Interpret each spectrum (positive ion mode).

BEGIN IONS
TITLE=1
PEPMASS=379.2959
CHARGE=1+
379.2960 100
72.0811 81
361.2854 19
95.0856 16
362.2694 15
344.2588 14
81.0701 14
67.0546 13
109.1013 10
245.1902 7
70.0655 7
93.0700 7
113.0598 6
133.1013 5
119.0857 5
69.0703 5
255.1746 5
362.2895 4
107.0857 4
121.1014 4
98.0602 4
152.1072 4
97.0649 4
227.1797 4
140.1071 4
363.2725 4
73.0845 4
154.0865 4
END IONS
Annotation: Ion formula C22H39N2O3+; adduct and structure open. (p = 0.98). tR 3.7 min.
Annotated peaks: 67.0546 C5H7+; 69.0703 C5H9+; 70.0655 C4H8N+; 72.0811 C4H10N+; 81.0701 C6H9+; 93.0700 C7H9+; 95.0856 C7H11+; 97.0649 C6H9O+; 98.0602 C5H8NO+; 107.0857 C8H11+; 109.1013 C8H13+; 113.0598 C6H9O2+; 119.0857 C9H11+; 140.1071 C8H14NO+; 152.1072 C9H14NO+; 154.0865 C8H12NO2+; 245.1902 C17H25O+ (loss of C5H14N2O2); 344.2588 C22H34NO2+ (loss of H2O + NH3); 361.2854 C22H37N2O2+ (loss of H2O); 362.2694 C22H36NO3+ (loss of NH3); 379.2960 precursor

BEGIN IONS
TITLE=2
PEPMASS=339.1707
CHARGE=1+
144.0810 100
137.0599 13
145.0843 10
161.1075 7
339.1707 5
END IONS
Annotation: C20H23N2O3+; most likely C20H22N2O3 as [M+H]+. No structure assigned. (p = 0.99). tR 3.7 min.
Annotated peaks: 137.0599 C8H9O2+; 144.0810 C10H10N+ (loss of C10H13NO3); 161.1075 C10H13N2+ (loss of C10H10O3); 339.1707 precursor
Candidates for C20H22N2O3 [M+H]+, with the chance of each: 22% COc1cc(CCC(=O)NCCc2c[nH]c3ccccc23)ccc1O (in silico); 78% not listed

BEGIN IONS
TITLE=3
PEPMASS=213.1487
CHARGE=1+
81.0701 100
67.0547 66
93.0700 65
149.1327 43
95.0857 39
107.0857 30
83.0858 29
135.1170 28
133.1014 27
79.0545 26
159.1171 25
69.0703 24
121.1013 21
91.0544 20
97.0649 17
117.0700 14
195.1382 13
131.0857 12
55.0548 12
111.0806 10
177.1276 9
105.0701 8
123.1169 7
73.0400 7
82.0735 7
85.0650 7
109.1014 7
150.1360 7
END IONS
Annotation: Ion formula C12H21O3+; adduct and structure open. (p = 1.00). tR 3.7 min.
Annotated peaks: 55.0548 C4H7+ (loss of C8H14O3); 67.0547 C5H7+ (loss of C7H14O3); 69.0703 C5H9+ (loss of C7H12O3); 79.0545 C6H7+ (loss of C6H14O3); 81.0701 C6H9+ (loss of C6H12O3); 83.0858 C6H11+ (loss of C6H10O3); 85.0650 C5H9O+ (loss of C7H12O2); 91.0544 C7H7+ (loss of C5H14O3); 93.0700 C7H9+ (loss of C5H12O3); 95.0857 C7H11+ (loss of C5H10O3); 97.0649 C6H9O+ (loss of C6H12O2); 105.0701 C8H9+ (loss of C4H12O3); 107.0857 C8H11+ (loss of C4H10O3); 109.1014 C8H13+ (loss of C4H8O3); 111.0806 C7H11O+ (loss of C5H10O2); 117.0700 C9H9+ (loss of C3H12O3); 123.1169 C9H15+ (loss of C3H6O3); 131.0857 C10H11+ (loss of C2H10O3); 149.1327 C11H17+ (loss of CH2O2 + H2O); 159.1171 C12H15+ (loss of 3 H2O); 177.1276 C12H17O+ (loss of 2 H2O); 195.1382 C12H19O2+ (loss of H2O)

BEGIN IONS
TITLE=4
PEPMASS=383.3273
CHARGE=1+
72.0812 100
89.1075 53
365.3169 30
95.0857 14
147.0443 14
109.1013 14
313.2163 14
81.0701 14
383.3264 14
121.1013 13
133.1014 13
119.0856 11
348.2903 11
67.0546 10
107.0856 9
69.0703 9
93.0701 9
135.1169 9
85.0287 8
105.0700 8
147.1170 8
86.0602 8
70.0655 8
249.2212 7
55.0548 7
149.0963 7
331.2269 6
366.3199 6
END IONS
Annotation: C22H43N2O3+; most likely C22H42N2O3 as [M+H]+. No structure assigned. (p = 0.91). tR 3.7 min.
Annotated peaks: 55.0548 C4H7+; 67.0546 C5H7+; 69.0703 C5H9+; 70.0655 C4H8N+; 72.0812 C4H10N+; 81.0701 C6H9+; 85.0287 C4H5O2+; 86.0602 C4H8NO+; 89.1075 C4H13N2+; 93.0701 C7H9+; 95.0857 C7H11+; 105.0700 C8H9+; 107.0856 C8H11+; 109.1013 C8H13+; 119.0856 C9H11+; 147.0443 C9H7O2+; 147.1170 C11H15+; 149.0963 C10H13O+; 249.2212 C17H29O+ (loss of C5H14N2O2); 348.2903 C22H38NO2+ (loss of H2O + NH3); 365.3169 C22H41N2O2+ (loss of H2O); 383.3264 precursor

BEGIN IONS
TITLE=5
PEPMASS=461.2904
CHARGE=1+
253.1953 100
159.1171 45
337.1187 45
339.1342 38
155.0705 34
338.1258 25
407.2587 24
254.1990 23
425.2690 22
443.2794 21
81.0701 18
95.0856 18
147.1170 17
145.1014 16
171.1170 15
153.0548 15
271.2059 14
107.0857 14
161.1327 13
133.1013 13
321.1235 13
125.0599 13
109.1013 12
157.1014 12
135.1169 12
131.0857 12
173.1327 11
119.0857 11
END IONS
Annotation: Ion formula C27H41O6+; adduct and structure open. Likely class: Steroids and steroid derivatives. (p = 0.99). tR 3.7 min.
Annotated peaks: 81.0701 C6H9+; 95.0856 C7H11+; 107.0857 C8H11+; 109.1013 C8H13+; 119.0857 C9H11+; 125.0599 C7H9O2+; 131.0857 C10H11+; 145.1014 C11H13+; 147.1170 C11H15+; 153.0548 C8H9O3+; 155.0705 C8H11O3+; 157.1014 C12H13+; 159.1171 C12H15+; 161.1327 C12H17+; 171.1170 C13H15+; 173.1327 C13H17+; 253.1953 C19H25+; 271.2059 C19H27O+ (loss of C8H14O5); 407.2587 C27H35O3+ (loss of 3 H2O); 425.2690 C27H37O4+ (loss of 2 H2O); 443.2794 C27H39O5+ (loss of H2O)

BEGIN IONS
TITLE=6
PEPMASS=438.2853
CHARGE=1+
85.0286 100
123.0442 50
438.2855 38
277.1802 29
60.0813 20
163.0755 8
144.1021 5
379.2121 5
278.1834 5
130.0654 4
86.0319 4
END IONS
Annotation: CAR 17:4;O2, C24H39NO6, [M+H]+; acylcarnitine by its class-specific fragments. tR 3.6 min.
Annotated peaks: 60.0813 C3H10N+; 85.0286 C4H5O2+; 123.0442 C7H7O2+; 130.0654 C9H8N+; 144.1021 C7H14NO2+; 163.0755 C10H11O2+; 277.1802 C17H25O3+ (loss of C7H15NO3); 379.2121 C21H31O6+ (loss of C3H9N); 438.2855 precursor

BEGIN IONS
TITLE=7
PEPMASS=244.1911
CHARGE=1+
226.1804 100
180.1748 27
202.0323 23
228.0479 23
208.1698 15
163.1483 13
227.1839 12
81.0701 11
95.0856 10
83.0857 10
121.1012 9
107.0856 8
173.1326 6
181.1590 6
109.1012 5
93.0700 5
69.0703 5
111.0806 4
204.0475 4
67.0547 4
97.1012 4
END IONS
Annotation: C13H26NO3+; most likely C13H25NO3 as [M+H]+. No structure assigned. Likely class: Fatty Acyls. (p = 0.96). tR 3.7 min.
Annotated peaks: 67.0547 C5H7+ (loss of C8H19NO3); 69.0703 C5H9+ (loss of C8H17NO3); 81.0701 C6H9+ (loss of C7H17NO3); 83.0857 C6H11+ (loss of C7H15NO3); 93.0700 C7H9+ (loss of C6H17NO3); 95.0856 C7H11+ (loss of C6H15NO3); 97.1012 C7H13+ (loss of C6H13NO3); 107.0856 C8H11+ (loss of C5H15NO3); 109.1012 C8H13+ (loss of C5H13NO3); 111.0806 C7H11O+ (loss of C6H15NO2); 163.1483 C12H19+ (loss of CH7NO3); 173.1326 C13H17+ (loss of H9NO3); 180.1748 C12H22N+ (loss of CH2O2 + H2O); 181.1590 C12H21O+ (loss of CH5NO2); 208.1698 C13H22NO+ (loss of 2 H2O); 226.1804 C13H24NO2+ (loss of H2O)
Candidates for C13H25NO3 [M+H]+, with the chance of each: 21% 13-amino-13-oxotridecanoic acid, NC(=O)CCCCCCCCCCCC(=O)O (in silico); 79% not listed

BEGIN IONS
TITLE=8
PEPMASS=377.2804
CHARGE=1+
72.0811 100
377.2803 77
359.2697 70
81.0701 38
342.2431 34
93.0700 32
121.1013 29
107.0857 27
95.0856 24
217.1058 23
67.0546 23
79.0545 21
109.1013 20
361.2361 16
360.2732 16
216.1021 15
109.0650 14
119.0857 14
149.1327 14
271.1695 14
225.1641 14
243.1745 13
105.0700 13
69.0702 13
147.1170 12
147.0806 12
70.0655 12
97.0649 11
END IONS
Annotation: Tentative composition C22H37N2O3+. (p = 0.69). tR 3.6 min.
Annotated peaks: 67.0546 C5H7+; 69.0702 C5H9+; 70.0655 C4H8N+; 72.0811 C4H10N+; 79.0545 C6H7+; 81.0701 C6H9+; 93.0700 C7H9+; 95.0856 C7H11+; 97.0649 C6H9O+; 105.0700 C8H9+; 107.0857 C8H11+; 109.0650 C7H9O+; 109.1013 C8H13+; 119.0857 C9H11+; 147.0806 C10H11O+; 147.1170 C11H15+; 149.1327 C11H17+; 243.1745 C17H23O+ (loss of C5H14N2O2); 342.2431 C22H32NO2+ (loss of H2O + NH3); 359.2697 C22H35N2O2+ (loss of H2O); 377.2803 precursor

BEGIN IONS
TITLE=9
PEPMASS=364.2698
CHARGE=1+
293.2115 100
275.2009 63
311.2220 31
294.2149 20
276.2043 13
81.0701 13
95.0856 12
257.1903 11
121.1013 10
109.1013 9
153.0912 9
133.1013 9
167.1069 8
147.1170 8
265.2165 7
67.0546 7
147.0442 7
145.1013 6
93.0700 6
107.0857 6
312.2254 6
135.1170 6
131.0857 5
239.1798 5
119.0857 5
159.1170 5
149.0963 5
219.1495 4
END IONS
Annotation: C18H38NO6+; most likely C18H34O6 as [M+NH4]+. No structure assigned. Likely class: Fatty Acyls. (p = 0.99). tR 3.6 min.
Annotated peaks: 67.0546 C5H7+; 81.0701 C6H9+; 93.0700 C7H9+; 95.0856 C7H11+; 107.0857 C8H11+; 109.1013 C8H13+; 119.0857 C9H11+; 131.0857 C10H11+; 145.1013 C11H13+; 147.0442 C9H7O2+; 147.1170 C11H15+; 149.0963 C10H13O+; 153.0912 C9H13O2+; 159.1170 C12H15+; 167.1069 C10H15O2+ (loss of C8H23NO4); 265.2165 C17H29O2+ (loss of CH9NO4); 275.2009 C18H27O2+ (loss of H11NO4); 293.2115 C18H29O3+ (loss of H9NO3); 311.2220 C18H31O4+ (loss of 2 H2O + NH3)
Candidates for C18H34O6 [M+NH4]+, with the chance of each: 30% Phloionic acid, O=C(O)CCCCCCCC(O)C(O)CCCCCCCC(=O)O; 70% not listed

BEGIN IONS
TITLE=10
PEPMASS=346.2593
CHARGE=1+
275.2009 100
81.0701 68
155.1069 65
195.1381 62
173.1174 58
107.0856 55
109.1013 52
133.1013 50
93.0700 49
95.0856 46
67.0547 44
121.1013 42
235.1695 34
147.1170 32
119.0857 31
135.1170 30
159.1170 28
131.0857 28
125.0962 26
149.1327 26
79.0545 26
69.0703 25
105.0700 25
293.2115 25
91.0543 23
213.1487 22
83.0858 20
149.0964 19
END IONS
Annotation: C18H36NO5+; most likely C18H32O5 as [M+NH4]+. No structure assigned. Likely class: Fatty Acyls. (p = 0.98). tR 3.6 min.
Annotated peaks: 67.0547 C5H7+; 69.0703 C5H9+; 79.0545 C6H7+; 81.0701 C6H9+; 83.0858 C6H11+; 91.0543 C7H7+; 93.0700 C7H9+; 95.0856 C7H11+; 105.0700 C8H9+; 107.0856 C8H11+; 109.1013 C8H13+; 119.0857 C9H11+; 125.0962 C8H13O+; 131.0857 C10H11+; 147.1170 C11H15+ (loss of C7H21NO5); 149.0964 C10H13O+ (loss of C8H23NO4); 149.1327 C11H17+ (loss of C7H19NO5); 155.1069 C9H15O2+ (loss of C9H21NO3); 159.1170 C12H15+ (loss of C6H21NO5); 173.1174 C9H17O3+ (loss of C9H19NO2); 213.1487 C12H21O3+ (loss of C6H15NO2); 235.1695 C15H23O2+ (loss of C3H13NO3); 275.2009 C18H27O2+ (loss of H9NO3); 293.2115 C18H29O3+ (loss of 2 H2O + NH3)

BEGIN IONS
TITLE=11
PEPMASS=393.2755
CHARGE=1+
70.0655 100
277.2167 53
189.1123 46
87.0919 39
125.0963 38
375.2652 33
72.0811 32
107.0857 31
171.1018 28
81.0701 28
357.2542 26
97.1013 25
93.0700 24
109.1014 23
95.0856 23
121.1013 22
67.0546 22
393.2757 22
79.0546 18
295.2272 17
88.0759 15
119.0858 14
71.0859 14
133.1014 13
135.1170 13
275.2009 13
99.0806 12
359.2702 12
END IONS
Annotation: Tentative composition C22H37N2O4+. (p = 0.74). tR 3.6 min.
Annotated peaks: 67.0546 C5H7+; 70.0655 C4H8N+; 71.0859 C5H11+; 72.0811 C4H10N+; 79.0546 C6H7+; 81.0701 C6H9+; 87.0919 C4H11N2+; 88.0759 C4H10NO+; 93.0700 C7H9+; 95.0856 C7H11+; 97.1013 C7H13+; 99.0806 C6H11O+; 107.0857 C8H11+; 109.1014 C8H13+; 119.0858 C9H11+; 125.0963 C8H13O+; 171.1018 C9H15O3+; 189.1123 C9H17O4+; 275.2009 C18H27O2+ (loss of C4H10N2O2); 277.2167 C18H29O2+ (loss of C4H8N2O2); 295.2272 C18H31O3+ (loss of C4H6N2O); 357.2542 C22H33N2O2+ (loss of 2 H2O); 375.2652 C22H35N2O3+ (loss of H2O); 393.2757 precursor

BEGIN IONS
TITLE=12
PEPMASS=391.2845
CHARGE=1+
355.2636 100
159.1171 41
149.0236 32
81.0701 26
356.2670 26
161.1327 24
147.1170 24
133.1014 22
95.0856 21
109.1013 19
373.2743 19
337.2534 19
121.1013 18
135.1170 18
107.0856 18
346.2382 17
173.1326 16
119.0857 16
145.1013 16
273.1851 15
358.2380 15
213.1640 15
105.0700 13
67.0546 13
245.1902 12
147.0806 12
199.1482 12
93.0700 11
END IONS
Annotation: Ion formula C24H39O4+; adduct and structure open. Likely class: Steroids and steroid derivatives. (p = 1.00). tR 3.8 min.
Annotated peaks: 67.0546 C5H7+; 81.0701 C6H9+; 93.0700 C7H9+; 95.0856 C7H11+; 105.0700 C8H9+; 107.0856 C8H11+; 109.1013 C8H13+; 119.0857 C9H11+; 145.1013 C11H13+; 147.0806 C10H11O+; 147.1170 C11H15+; 149.0236 C8H5O3+; 159.1171 C12H15+; 161.1327 C12H17+; 173.1326 C13H17+; 199.1482 C15H19+ (loss of C9H20O4); 213.1640 C16H21+ (loss of C8H18O4); 245.1902 C17H25O+ (loss of C7H14O3); 273.1851 C18H25O2+ (loss of C6H14O2); 337.2534 C24H33O+ (loss of 3 H2O); 355.2636 C24H35O2+ (loss of 2 H2O); 373.2743 C24H37O3+ (loss of H2O)

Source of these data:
Organism or sample type: Mus musculus
Instrument: Q Exactive
Study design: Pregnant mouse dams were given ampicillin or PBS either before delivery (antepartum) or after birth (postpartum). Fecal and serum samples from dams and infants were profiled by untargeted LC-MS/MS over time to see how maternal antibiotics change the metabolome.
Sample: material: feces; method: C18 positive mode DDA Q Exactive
Dataset: Maternal Infant Mouse Antibiotics
MassIVE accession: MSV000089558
